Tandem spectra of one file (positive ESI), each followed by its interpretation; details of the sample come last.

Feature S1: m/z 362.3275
(45.0345, 1)
(55.0593, 1)
(58.0673, 2)
(72.0809, 2) <C4H10N+>
(74.0615, 2) <C3H8NO+>
(86.0639, 1)
(88.0759, 9) <C4H10NO+>
(97.0999, 1)
(102.0913, 1)
(132.1018, 7) <C6H14NO2+>
(166.1077, 2) <C6H16NO4+>
(241.1596, 1)
(270.2797, 28) <C17H36NO+>
(314.3053, 11) <C19H40NO2+>
(327.2436, 2)
(344.3140, 3) <C20H42NO3+>
(345.1582, 5)
(362.3269, 100) <precursor>
-> Ion formula C20H44NO4+; adduct and structure open. Class: Organonitrogen compounds. Estimated probability 0.97. It comes off at 6.6 min.
Chance of each structure for C20H43NO4 [M+H]+: 3-[2,3-dihydroxypropyl(tetradecyl)amino]propane-1,2-diol, CCCCCCCCCCCCCCN(CC(O)CO)CC(O)CO, p=0.23 | none of these, p=0.77

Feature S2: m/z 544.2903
(137.0596, 26) <C8H9O2+>
(161.0599, 31) <C10H9O2+>
(199.0752, 10) <C13H11O2+>
(203.0841, 2)
(231.0805, 11) <C17H11O+>
(248.0832, 4)
(259.0757, 12) <C18H11O2+>
(260.0827, 8)
(263.1055, 11) <C18H15O2+>
(276.0793, 6)
(277.0818, 3)
(291.1019, 100) <C19H15O3+>
(292.1106, 5) <C22H14N+>
(295.1320, 4)
(308.1048, 3)
(323.1275, 95) <C20H19O4+>
(393.1700, 9)
(425.1953, 30) <C25H29O6+>
-> C30H42NO8+; most likely C30H38O8 as [M+NH4]+. No structure assigned. Estimated probability 0.99. It comes off at 7.0 min.
Chance of each structure for C30H38O8 [M+NH4]+: COc1cc(C2Oc3c(OC)cc(C=CCOC(=O)CC(C)C)cc3C2COC(=O)CC(C)C)ccc1O, p=0.49 | none of these, p=0.51

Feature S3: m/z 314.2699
(55.0564, 25)
(67.0559, 25) <C5H7+>
(71.0866, 37) <C5H11+>
(79.0549, 45) <C6H7+>
(81.0698, 89) <C6H9+>
(85.1012, 25) <C6H13+>
(93.0686, 27) <C7H9+>
(95.0843, 73) <C7H11+>
(149.0955, 34) <C10H13O+>
(155.1439, 46) <C10H19O+>
(181.1593, 24) <C12H21O+>
(183.1348, 26)
(197.1470, 45)
(243.2047, 24)
(251.2341, 47)
(261.2246, 97)
(279.2324, 100) <C18H31O2+>
(296.2538, 48)
-> Ion formula C18H36NO3+; adduct and structure open. Estimated probability 1.00. It comes off at 6.6 min.

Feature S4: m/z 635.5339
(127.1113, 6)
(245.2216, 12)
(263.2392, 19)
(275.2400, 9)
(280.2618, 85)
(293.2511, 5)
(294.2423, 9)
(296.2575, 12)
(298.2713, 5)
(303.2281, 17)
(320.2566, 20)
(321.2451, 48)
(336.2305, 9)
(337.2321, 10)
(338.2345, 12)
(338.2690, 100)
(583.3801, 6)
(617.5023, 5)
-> No annotation. It comes off at 6.8 min.

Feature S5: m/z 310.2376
(57.0724, 41)
(67.0555, 20) <C5H7+>
(69.0735, 25)
(71.0884, 19)
(81.0375, 21)
(81.0702, 15) <C6H9+>
(91.0544, 28) <C7H7+>
(95.0491, 16) <C6H7O+>
(105.0708, 22) <C8H9+>
(107.0520, 16)
(117.0722, 20)
(141.1281, 22) <C9H17O+>
(193.1490, 25)
(247.2041, 100) <C17H27O+>
(247.2166, 57)
(275.1874, 23)
(275.2028, 43) <C18H27O2+>
(292.2326, 16)
-> Ion formula C18H32NO3+; adduct and structure open. Estimated probability 0.99. It comes off at 6.5 min.

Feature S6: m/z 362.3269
(44.0503, 1)
(57.0712, 1)
(72.0800, 2)
(74.0603, 1)
(88.0760, 15) <C4H10NO+>
(101.0580, 1)
(104.0697, 2)
(117.0694, 1)
(132.1010, 5) <C6H14NO2+>
(155.0684, 1)
(166.0987, 2)
(173.0806, 2)
(256.2596, 3)
(270.2801, 50) <C17H36NO+>
(314.3072, 27) <C19H40NO2+>
(327.2509, 1)
(345.1509, 8)
(362.3233, 100) <precursor>
-> Ion formula C20H44NO4+; adduct and structure open. Estimated probability 0.97. It comes off at 6.7 min.
Chance of each structure for C20H43NO4 [M+H]+: 3-[2,3-dihydroxypropyl(tetradecyl)amino]propane-1,2-diol, CCCCCCCCCCCCCCN(CC(O)CO)CC(O)CO, p=0.23 | none of these, p=0.77

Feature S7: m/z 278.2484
(67.0553, 75) <C5H7+>
(77.0392, 15) <C6H5+>
(79.0545, 34) <C6H7+>
(81.0702, 100) <C6H9+>
(91.0533, 23) <C7H7+>
(93.0704, 35) <C7H9+>
(95.0843, 61) <C7H11+>
(105.0697, 28) <C8H9+>
(107.0842, 30) <C8H11+>
(109.1011, 28) <C8H13+>
(119.0841, 14) <C9H11+>
(121.0990, 20)
(123.1131, 16)
(131.0845, 20) <C10H11+>
(149.1315, 14) <C11H17+>
(243.2103, 23) <C18H27+>
(261.2214, 30) <C18H29O+>
(278.2504, 23) <precursor>
-> Ion formula C18H32NO+; adduct and structure open. Estimated probability 0.98. It comes off at 6.3 min.

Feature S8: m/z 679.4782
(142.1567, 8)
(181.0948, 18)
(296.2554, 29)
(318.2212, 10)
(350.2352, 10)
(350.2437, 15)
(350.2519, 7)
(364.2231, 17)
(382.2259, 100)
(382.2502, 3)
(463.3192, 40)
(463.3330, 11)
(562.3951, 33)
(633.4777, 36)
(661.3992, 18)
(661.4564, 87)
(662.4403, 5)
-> Unknown. It comes off at 7.0 min.

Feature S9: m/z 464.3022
(107.0485, 86) <C7H7O+>
(109.1009, 5) <C8H13+>
(121.1029, 5) <C9H13+>
(131.1014, 2)
(147.0866, 6)
(181.0859, 100) <C10H13O3+>
(223.1276, 5)
(237.1401, 10)
(237.1521, 11)
(405.2318, 36) <C23H33O6+>
-> Ion formula C26H42NO6+; adduct and structure open. Estimated probability 0.99. It comes off at 6.8 min.

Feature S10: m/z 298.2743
(41.0422, 33)
(55.0551, 39) <C4H7+>
(57.0705, 26) <C4H9+>
(67.0540, 26) <C5H7+>
(71.0862, 47) <C5H11+>
(79.0539, 30) <C6H7+>
(81.0711, 100) <C6H9+>
(85.1040, 22)
(95.0848, 64) <C7H11+>
(97.1000, 19) <C7H13+>
(107.0856, 20) <C8H11+>
(109.1033, 30)
(119.0849, 32) <C9H11+>
(123.1126, 40)
(135.1160, 23) <C10H15+>
(141.1214, 23)
(149.1289, 18)
(155.1390, 36)
-> Ion formula C18H36NO2+; adduct and structure open. Estimated probability 0.99. It comes off at 6.5 min.

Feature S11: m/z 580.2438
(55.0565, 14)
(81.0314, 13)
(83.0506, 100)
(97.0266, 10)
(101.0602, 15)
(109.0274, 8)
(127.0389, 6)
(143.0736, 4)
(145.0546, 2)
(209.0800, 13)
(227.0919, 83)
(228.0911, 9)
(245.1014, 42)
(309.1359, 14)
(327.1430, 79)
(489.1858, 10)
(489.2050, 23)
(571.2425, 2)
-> No confident match or formula. It comes off at 6.5 min.

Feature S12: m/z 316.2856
(55.0570, 36)
(57.0715, 30) <C4H9+>
(67.0560, 61)
(69.0715, 63) <C5H9+>
(71.0863, 48) <C5H11+>
(81.0702, 100) <C6H9+>
(83.0865, 53) <C6H11+>
(95.0868, 90) <C7H11+>
(97.1005, 41) <C7H13+>
(109.1024, 47) <C8H13+>
(133.1000, 32) <C10H13+>
(135.1169, 30) <C10H15+>
(147.1163, 36) <C11H15+>
(155.1423, 40) <C10H19O+>
(245.2262, 61) <C18H29+>
(263.2354, 35) <C18H31O+>
(281.2526, 49)
(298.2725, 46) <C18H36NO2+>
-> Ion formula C18H38NO3+; adduct and structure open. Estimated probability 1.00. It comes off at 6.5 min.

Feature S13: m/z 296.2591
(55.0203, 20)
(67.0558, 67) <C5H7+>
(71.0872, 16) <C5H11+>
(79.0555, 23) <C6H7+>
(81.0708, 95) <C6H9+>
(83.0866, 20) <C6H11+>
(93.0707, 29) <C7H9+>
(95.0865, 100) <C7H11+>
(107.0861, 21) <C8H11+>
(109.1020, 34) <C8H13+>
(111.0805, 39) <C7H11O+>
(121.1015, 17) <C9H13+>
(123.1175, 17) <C9H15+>
(135.1165, 18) <C10H15+>
(147.1168, 21) <C11H15+>
(261.2217, 18) <C18H29O+>
(279.2332, 99) <C18H31O2+>
(296.2587, 22) <precursor>
-> Ion formula C18H34NO2+; adduct and structure open. Estimated probability 0.99. It comes off at 6.8 min.

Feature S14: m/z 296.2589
(57.0711, 89) <C4H9+>
(67.0555, 77) <C5H7+>
(69.0716, 22) <C5H9+>
(79.0549, 43) <C6H7+>
(81.0706, 88) <C6H9+>
(91.0552, 25) <C7H7+>
(93.0702, 39) <C7H9+>
(95.0857, 76) <C7H11+>
(107.0851, 24) <C8H11+>
(109.1004, 52) <C8H13+>
(119.0854, 25) <C9H11+>
(121.0999, 23) <C9H13+>
(127.1107, 78) <C8H15O+>
(135.1162, 41) <C10H15+>
(153.1258, 18)
(169.1214, 94) <C10H17O2+>
(279.2314, 100) <C18H31O2+>
(296.2582, 27) <precursor>
-> Ion formula C18H34NO2+; adduct and structure open. Estimated probability 0.99. It comes off at 7.0 min.

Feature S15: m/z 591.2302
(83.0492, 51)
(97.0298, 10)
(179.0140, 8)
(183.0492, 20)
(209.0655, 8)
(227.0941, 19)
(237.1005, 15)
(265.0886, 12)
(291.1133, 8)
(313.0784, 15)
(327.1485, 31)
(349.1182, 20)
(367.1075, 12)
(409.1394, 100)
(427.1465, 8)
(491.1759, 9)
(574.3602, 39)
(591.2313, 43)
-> Unknown. It comes off at 6.5 min.

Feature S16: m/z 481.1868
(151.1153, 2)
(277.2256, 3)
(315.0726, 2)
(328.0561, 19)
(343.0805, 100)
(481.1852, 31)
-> Unknown. It comes off at 6.6 min.

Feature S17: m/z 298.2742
(55.0557, 38) <C4H7+>
(67.0552, 72) <C5H7+>
(69.0701, 56) <C5H9+>
(79.0538, 35) <C6H7+>
(81.0703, 94) <C6H9+>
(83.0867, 41) <C6H11+>
(91.0557, 53) <C7H7+>
(93.0690, 33) <C7H9+>
(95.0857, 85) <C7H11+>
(97.0998, 52) <C7H13+>
(105.0706, 25) <C8H9+>
(107.0839, 22)
(109.1010, 59) <C8H13+>
(121.0981, 29)
(161.1326, 21) <C12H17+>
(245.2275, 65) <C18H29+>
(263.2384, 100) <C18H31O+>
(280.2662, 44) <C18H34NO+>
-> Ion formula C18H36NO2+; adduct and structure open. Estimated probability 1.00. It comes off at 6.7 min.

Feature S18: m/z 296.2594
(57.0719, 21)
(67.0559, 60) <C5H7+>
(79.0560, 13)
(81.0709, 74) <C6H9+>
(85.0656, 26) <C5H9O+>
(93.0704, 16) <C7H9+>
(95.0860, 91) <C7H11+>
(107.0882, 13)
(109.1010, 42) <C8H13+>
(113.0962, 18) <C7H13O+>
(121.1012, 16) <C9H13+>
(123.1176, 17) <C9H15+>
(135.1177, 13) <C10H15+>
(161.1320, 22) <C12H17+>
(195.1767, 17)
(261.2235, 17) <C18H29O+>
(279.2320, 100) <C18H31O2+>
(296.2572, 16) <precursor>
-> Ion formula C18H34NO2+; adduct and structure open. Estimated probability 1.00. It comes off at 6.8 min.

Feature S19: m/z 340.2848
(67.0585, 20)
(77.0398, 9) <C6H5+>
(79.0536, 18) <C6H7+>
(81.0366, 17)
(81.0708, 20) <C6H9+>
(89.0592, 11)
(91.0573, 10)
(97.1010, 21) <C7H13+>
(105.0704, 16) <C8H9+>
(121.0967, 18)
(135.1187, 11)
(173.1345, 14)
(239.1545, 12)
(282.0840, 13)
(305.2496, 100) <C20H33O2+>
(322.2730, 43) <C20H36NO2+>
(323.2351, 10)
(323.2537, 12)
-> Ion formula C20H38NO3+; adduct and structure open. Estimated probability 1.00. It comes off at 6.6 min.

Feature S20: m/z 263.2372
(55.0581, 27)
(67.0557, 100) <C5H7+>
(69.0711, 61) <C5H9+>
(77.0395, 22) <C6H5+>
(79.0558, 72) <C6H7+>
(81.0699, 85) <C6H9+>
(91.0524, 24)
(91.0560, 19) <C7H7+>
(93.0728, 20)
(95.0854, 79) <C7H11+>
(105.0715, 39) <C8H9+>
(109.1007, 29) <C8H13+>
(117.0679, 17)
(119.0892, 17)
(121.0991, 22)
(123.1163, 34) <C9H15+>
(133.1039, 24)
(135.1193, 30)
-> Ion formula C18H31O+; adduct and structure open. Estimated probability 1.00. May be an in-source fragment of S17. It comes off at 6.7 min.

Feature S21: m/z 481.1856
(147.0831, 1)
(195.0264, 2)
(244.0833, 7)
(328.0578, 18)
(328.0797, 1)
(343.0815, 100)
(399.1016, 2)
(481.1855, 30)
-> No confident match or formula. It comes off at 6.6 min.

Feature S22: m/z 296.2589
(67.0553, 58) <C5H7+>
(69.0701, 20) <C5H9+>
(79.0547, 39) <C6H7+>
(81.0701, 100) <C6H9+>
(83.0843, 22) <C6H11+>
(91.0530, 55) <C7H7+>
(93.0688, 38) <C7H9+>
(95.0855, 58) <C7H11+>
(105.0731, 26)
(107.0866, 50) <C8H11+>
(109.1014, 35) <C8H13+>
(119.0852, 38) <C9H11+>
(121.1024, 43) <C9H13+>
(135.1173, 39) <C10H15+>
(243.2088, 32) <C18H27+>
(248.9833, 36)
(261.2171, 33)
(279.2293, 84)
-> Ion formula C18H34NO2+; adduct and structure open. Estimated probability 0.99. It comes off at 6.6 min.

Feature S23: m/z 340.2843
(67.0553, 11) <C5H7+>
(79.0533, 11) <C6H7+>
(81.0711, 26) <C6H9+>
(91.0555, 12) <C7H7+>
(93.0713, 12) <C7H9+>
(95.0501, 11) <C6H7O+>
(95.0846, 15) <C7H11+>
(97.0643, 11) <C6H9O+>
(105.0700, 8) <C8H9+>
(107.0833, 11)
(109.1032, 8)
(121.1027, 9) <C9H13+>
(179.1425, 34) <C12H19O+>
(221.1553, 10)
(305.2489, 100) <C20H33O2+>
(322.2712, 23) <C20H36NO2+>
(323.2531, 34)
(323.2723, 16)
-> Ion formula C20H38NO3+; adduct and structure open. Estimated probability 1.00. It comes off at 6.4 min.

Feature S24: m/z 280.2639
(55.0570, 45)
(67.0562, 65)
(69.0717, 54)
(79.0553, 38) <C6H7+>
(81.0711, 99) <C6H9+>
(83.0866, 35) <C6H11+>
(91.0553, 36) <C7H7+>
(93.0704, 32) <C7H9+>
(95.0863, 100) <C7H11+>
(97.1019, 26) <C7H13+>
(107.0863, 25) <C8H11+>
(109.1014, 49) <C8H13+>
(119.0857, 28) <C9H11+>
(133.1015, 25) <C10H13+>
(149.0237, 31)
(150.0270, 31)
(245.2265, 37) <C18H29+>
(263.2347, 36) <C18H31O+>
-> Ion formula C18H34NO+; adduct and structure open. Estimated probability 1.00. It comes off at 7.0 min.

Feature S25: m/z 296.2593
(67.0551, 66) <C5H7+>
(69.0702, 25) <C5H9+>
(71.0511, 55)
(79.0546, 37) <C6H7+>
(81.0701, 89) <C6H9+>
(91.0554, 33) <C7H7+>
(93.0712, 52) <C7H9+>
(95.0855, 100) <C7H11+>
(107.0871, 32) <C8H11+>
(109.1012, 51) <C8H13+>
(121.1003, 31) <C9H13+>
(135.1171, 36) <C10H15+>
(137.1346, 26)
(221.1848, 29)
(251.1899, 30)
(261.2193, 50) <C18H29O+>
(279.2310, 86) <C18H31O2+>
(296.2570, 35) <precursor>
-> Ion formula C18H34NO2+; adduct and structure open. Estimated probability 0.98. It comes off at 6.6 min.

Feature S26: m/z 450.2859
(91.0574, 5)
(105.0703, 12) <C8H9+>
(107.0496, 25) <C7H7O+>
(117.0903, 6) <C6H13O2+>
(119.0854, 9) <C9H11+>
(121.0649, 7) <C8H9O+>
(133.0650, 100) <C9H9O+>
(135.0807, 15) <C9H11O+>
(145.0644, 12) <C10H9O+>
(147.0806, 54) <C10H11O+>
(163.0761, 11) <C10H11O2+>
(165.0927, 7) <C10H13O2+>
(181.0861, 40) <C10H13O3+>
(223.1316, 22) <C13H19O3+>
(245.1205, 4)
(297.0604, 4)
(391.2068, 5)
(433.2643, 23)
-> C25H40NO6+; most likely C25H36O6 as [M+NH4]+. No structure assigned. Estimated probability 0.98. It comes off at 6.3 min.

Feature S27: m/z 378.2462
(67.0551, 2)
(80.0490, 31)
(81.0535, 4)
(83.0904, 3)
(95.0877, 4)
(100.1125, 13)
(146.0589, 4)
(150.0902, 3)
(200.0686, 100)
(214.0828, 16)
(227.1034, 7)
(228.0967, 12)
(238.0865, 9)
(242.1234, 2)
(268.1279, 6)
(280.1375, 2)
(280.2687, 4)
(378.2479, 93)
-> No annotation. It comes off at 7.0 min.

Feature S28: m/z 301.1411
(67.0593, 2)
(91.0584, 5)
(105.0694, 4) <C8H9+>
(119.0875, 8)
(133.0981, 12)
(301.1416, 100) <precursor>
-> Ion formula C16H22NaO4+; adduct and structure open. Estimated probability 0.96. It comes off at 7.0 min.

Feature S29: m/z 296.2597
(57.0723, 12)
(67.0561, 59)
(69.0715, 18) <C5H9+>
(79.0559, 22) <C6H7+>
(81.0712, 70) <C6H9+>
(83.0501, 12) <C5H7O+>
(85.0659, 25) <C5H9O+>
(91.0554, 13) <C7H7+>
(93.0710, 31) <C7H9+>
(95.0867, 99) <C7H11+>
(107.0869, 15) <C8H11+>
(109.1013, 46) <C8H13+>
(121.1024, 22) <C9H13+>
(123.1187, 22)
(195.1742, 12) <C13H23O+>
(261.2242, 21) <C18H29O+>
(279.2315, 100) <C18H31O2+>
(296.2594, 17) <precursor>
-> Ion formula C18H34NO2+; adduct and structure open. Estimated probability 0.98. It comes off at 6.7 min.

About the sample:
Source given for the study: unidentified soil organisms
Mass spectrometer: TripleTOF 5600
Material: soil
Method: positive mode, TripleTOF 5600
Study: Nitrogen deposition soil samples
